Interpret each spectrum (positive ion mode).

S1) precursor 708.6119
{"ions": [[95.086, 136, "C7H11+"], [99.081, 132, "C6H11O+"], [109.101, 96, "C8H13+"], [121.101, 115, "C9H13+"], [135.117, 127, "C10H15+"], [184.073, 184], [237.221, 126, "C16H29O+"], [265.253, 158, "C18H33O+"], [409.332, 871, "C25H45O4+"], [411.347, 166, "C25H47O4+"], [437.363, 1000, "C27H49O4+"], [463.379, 120, "C29H51O4+"], [547.472, 101, "C35H63O4+"], [575.504, 788, "C37H67O4+"]]}
Annotation?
Lipid: TG 40:2 (C43H78O6, [M+NH4]+). It comes off at 3893 s.

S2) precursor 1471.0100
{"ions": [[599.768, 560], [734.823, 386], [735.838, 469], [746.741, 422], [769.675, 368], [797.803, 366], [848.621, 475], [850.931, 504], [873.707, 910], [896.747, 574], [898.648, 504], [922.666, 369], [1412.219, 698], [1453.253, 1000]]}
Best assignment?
Not annotated. It comes off at 3853 s.

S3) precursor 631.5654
{"ions": [[95.086, 81, "C7H11+"], [119.086, 64, "C9H11+"], [121.101, 92, "C9H13+"], [133.101, 88, "C10H13+"], [135.117, 62, "C10H15+"], [189.164, 78, "C14H21+"], [203.179, 322, "C15H23+"], [217.195, 239, "C16H25+"], [231.211, 64, "C17H27+"], [297.258, 234, "C22H33+"], [315.269, 1000, "C22H35O+"], [333.279, 106, "C22H37O2+"], [389.305, 238, "C25H41O3+"], [631.563, 228, "C41H75O4+ (precursor)"]]}
Which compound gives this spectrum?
Ion formula C41H75O4+; adduct and structure open. Class: Glycerolipids. It comes off at 3783 s.

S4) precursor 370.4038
{"ions": [[109.101, 9], [135.117, 6], [147.117, 9], [148.120, 6], [282.316, 11, "C19H40N+ (loss of C5H12O)"], [300.326, 282, "C19H42NO+ (loss of C5H10)"], [352.394, 119, "C24H50N+ (loss of H2O)"], [370.404, 1000, "C24H52NO+ (precursor)"]]}
What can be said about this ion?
Ion formula C24H52NO+; adduct and structure open. It comes off at 3891 s.

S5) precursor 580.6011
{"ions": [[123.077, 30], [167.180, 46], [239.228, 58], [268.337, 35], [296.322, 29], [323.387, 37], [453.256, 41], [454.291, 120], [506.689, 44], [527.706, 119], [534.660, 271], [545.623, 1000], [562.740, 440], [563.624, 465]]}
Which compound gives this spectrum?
Not annotated. It comes off at 3871 s.

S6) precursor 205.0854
{"ions": [[109.146, 35], [145.184, 34], [147.108, 29], [149.060, 1000, "C9H9O2+ (loss of C3H4O)"], [164.046, 389], [187.130, 129]]}
What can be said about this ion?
Tentative composition C12H13O3+. It comes off at 3862 s.

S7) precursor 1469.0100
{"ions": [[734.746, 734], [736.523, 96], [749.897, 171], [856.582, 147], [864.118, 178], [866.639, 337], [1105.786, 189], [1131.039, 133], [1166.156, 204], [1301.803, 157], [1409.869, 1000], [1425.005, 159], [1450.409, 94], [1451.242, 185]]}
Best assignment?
Unassigned. It comes off at 3846 s.

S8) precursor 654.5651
{"ions": [[95.086, 215, "C7H11+"], [97.101, 124, "C7H13+"], [109.101, 162, "C8H13+"], [121.101, 105, "C9H13+"], [123.117, 100, "C9H15+"], [135.117, 117, "C10H15+"], [237.221, 103, "C16H29O+"], [265.253, 180, "C18H33O+"], [355.284, 758, "C21H39O4+"], [381.300, 1000, "C23H41O4+"], [383.316, 415, "C23H43O4+"], [409.332, 551, "C25H45O4+"], [549.488, 630, "C35H65O4+"], [577.518, 115, "C37H69O4+ (loss of C2H7NO2)"]]}
Identity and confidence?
Level 3: TG 36:1 | C39H72O6 | [M+NH4]+. It comes off at 3770 s.

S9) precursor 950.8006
{"ions": [[93.070, 246, "C7H9+"], [95.086, 790, "C7H11+"], [97.101, 331, "C7H13+"], [109.101, 521, "C8H13+"], [121.101, 473, "C9H13+"], [123.117, 277, "C9H15+"], [133.102, 229, "C10H13+"], [147.117, 256, "C11H15+"], [165.128, 244, "C11H17O+"], [277.217, 1000, "C18H29O2+"], [295.227, 586, "C18H31O3+"], [341.305, 533, "C21H41O3+"], [603.534, 320, "C39H71O4+"], [621.545, 319, "C39H73O5+"]]}
Annotation?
Tentative composition C57H108NO9+. It comes off at 3777 s.

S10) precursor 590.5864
{"ions": [[95.086, 24], [121.101, 22], [238.253, 104, "C16H32N+"], [250.253, 885, "C17H32N+"], [252.269, 122, "C17H34N+"], [264.269, 1000, "C18H34N+"], [268.264, 147, "C17H34NO+"], [282.280, 165, "C18H36NO+"], [326.342, 22]]}
What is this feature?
Lipid: Cer 39:1;O2 (C39H77NO3, [M+H-H2O]+). It comes off at 3764 s.

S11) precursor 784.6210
{"ions": [[95.086, 56, "C7H11+"], [97.101, 36], [109.101, 42, "C8H13+"], [121.101, 26], [184.073, 534, "C5H15NO4P+"], [292.300, 69, "C20H38N+"], [321.315, 52, "C22H41O+"], [339.290, 151, "C21H39O3+"], [367.321, 47, "C23H43O3+"], [390.278, 164], [393.337, 121, "C25H45O3+"], [395.352, 1000, "C25H47O3+"], [421.368, 74, "C27H49O3+"], [446.341, 26]]}
Which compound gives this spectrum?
Likely formula C45H86NO7P ([M+H]+, ion C45H87NO7P+). Class: Glycerophospholipids. It comes off at 3789 s.

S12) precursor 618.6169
{"ions": [[252.269, 129, "C17H34N+"], [264.269, 1000, "C18H34N+"], [282.279, 210, "C18H36NO+"], [354.373, 26]]}
Annotation?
Fragments are those of a ceramide. Mass fits Cer 18:1;O2/23:0, C41H81NO3, as [M+H-H2O]+. Double-bond positions are not determined. It comes off at 3879 s.

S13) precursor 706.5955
{"ions": [[95.086, 139, "C7H11+"], [97.101, 44, "C7H13+"], [109.101, 94, "C8H13+"], [121.101, 70, "C9H13+"], [123.117, 61, "C9H15+"], [135.117, 64, "C10H15+"], [184.073, 1000], [245.226, 39], [263.237, 100, "C18H31O+"], [265.253, 87, "C18H33O+"], [407.316, 523, "C25H43O4+"], [409.332, 488, "C25H45O4+"], [435.347, 41, "C27H47O4+"], [601.519, 284, "C39H69O4+"]]}
What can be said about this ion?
triacylglycerol; TG 40:3; C43H76O6; [M+NH4]+. It comes off at 3814 s.

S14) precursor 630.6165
{"ions": [[252.269, 128, "C17H34N+"], [264.269, 1000, "C18H34N+"], [282.279, 198, "C18H36NO+"], [612.608, 22], [630.619, 21, "C42H80NO2+ (precursor)"]]}
Identity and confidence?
Likely formula C42H81NO3 ([M+H-H2O]+, ion C42H80NO2+). Class: Sphingolipids. It comes off at 3830 s.

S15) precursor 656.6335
{"ions": [[95.086, 23], [250.253, 65, "C17H32N+"], [252.269, 120, "C17H34N+"], [262.253, 528, "C18H32N+"], [264.269, 1000, "C18H34N+"], [280.264, 110, "C18H34NO+"], [280.300, 35], [282.280, 206, "C18H36NO+"], [290.284, 45, "C20H36N+"], [292.300, 352, "C20H38N+"], [310.311, 69, "C20H40NO+"], [439.379, 41], [638.624, 50, "C44H80NO+ (loss of H2O)"], [656.632, 52, "C44H82NO2+ (precursor)"]]}
Which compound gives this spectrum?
Cer 44:3;O2, C44H83NO3, [M+H-H2O]+; ceramide by its class-specific fragments. Only the total of carbons and double bonds is known. It comes off at 3846 s.

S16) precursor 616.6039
{"ions": [[238.253, 123, "C16H32N+"], [250.253, 1000, "C17H32N+"], [252.269, 86, "C17H34N+"], [262.253, 21], [264.269, 721, "C18H34N+"], [268.264, 202, "C17H34NO+"], [282.280, 142, "C18H36NO+"], [598.592, 42, "C41H76NO+ (loss of H2O)"]]}
Best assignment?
ceramide; Cer 41:2;O2; C41H79NO3; [M+H-H2O]+. Only the total of carbons and double bonds is known. It comes off at 3762 s.

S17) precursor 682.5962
{"ions": [[95.086, 164, "C7H11+"], [97.101, 86, "C7H13+"], [99.081, 155, "C6H11O+"], [109.101, 108, "C8H13+"], [121.101, 85, "C9H13+"], [123.117, 84, "C9H15+"], [135.117, 80, "C10H15+"], [237.221, 147, "C16H29O+"], [265.253, 102, "C18H33O+"], [383.316, 487, "C23H43O4+"], [409.332, 895, "C25H45O4+"], [411.347, 635, "C25H47O4+"], [437.363, 496, "C27H49O4+"], [549.487, 1000, "C35H65O4+"]]}
Identity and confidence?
[M+NH4]+ of TG 38:1, C41H76O6 (rule-based lipid annotation). Sum composition; the individual chains are not resolved. It comes off at 3880 s.

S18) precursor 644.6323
{"ions": [[250.253, 23], [252.269, 133, "C17H34N+"], [262.253, 36], [264.269, 1000, "C18H34N+"], [278.284, 113, "C19H36N+"], [282.279, 186, "C18H36NO+"], [296.294, 20]]}
Which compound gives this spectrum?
Cer 18:1;O2/25:1, C43H83NO3, [M+H-H2O]+; ceramide by its class-specific fragments. It comes off at 3884 s.

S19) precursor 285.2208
{"ions": [[91.054, 30], [93.070, 561, "C7H9+"], [105.070, 21], [121.101, 1000, "C9H13+"], [123.081, 22], [145.101, 22], [191.143, 25], [193.159, 33], [215.143, 21], [285.222, 991, "C20H29O+ (precursor)"]]}
Annotation?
Ion formula C20H29O+; adduct and structure open. Class: Prenol lipids. It comes off at 3813 s.

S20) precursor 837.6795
{"ions": [[146.982, 317, "C2H5NaO4P+"], [184.073, 85], [392.389, 30], [614.623, 63], [654.617, 1000], [778.609, 84, "C44H86NNaO6P+ (loss of C3H9N)"], [837.689, 39, "C47H95N2NaO6P+ (precursor)"]]}
Which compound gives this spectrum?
Likely formula C47H95N2O6P ([M+Na]+, ion C47H95N2NaO6P+). Class: Sphingolipids. It comes off at 3811 s.

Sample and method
Organism: Mus musculus; MERS coronavirus
Instrument: LTQ Orbitrap Velos
Time: day 2
Treatment: icMERS-CoV MA1 infection, 5x10^4 pfu
Method: lipidomics LC-MS/MS positive mode, LTQ Orbitrap Velos, HSS T3
Strain: C57BL/6J-hDPP4
Material: lung
Dose: 5x10^4 pfu
Title: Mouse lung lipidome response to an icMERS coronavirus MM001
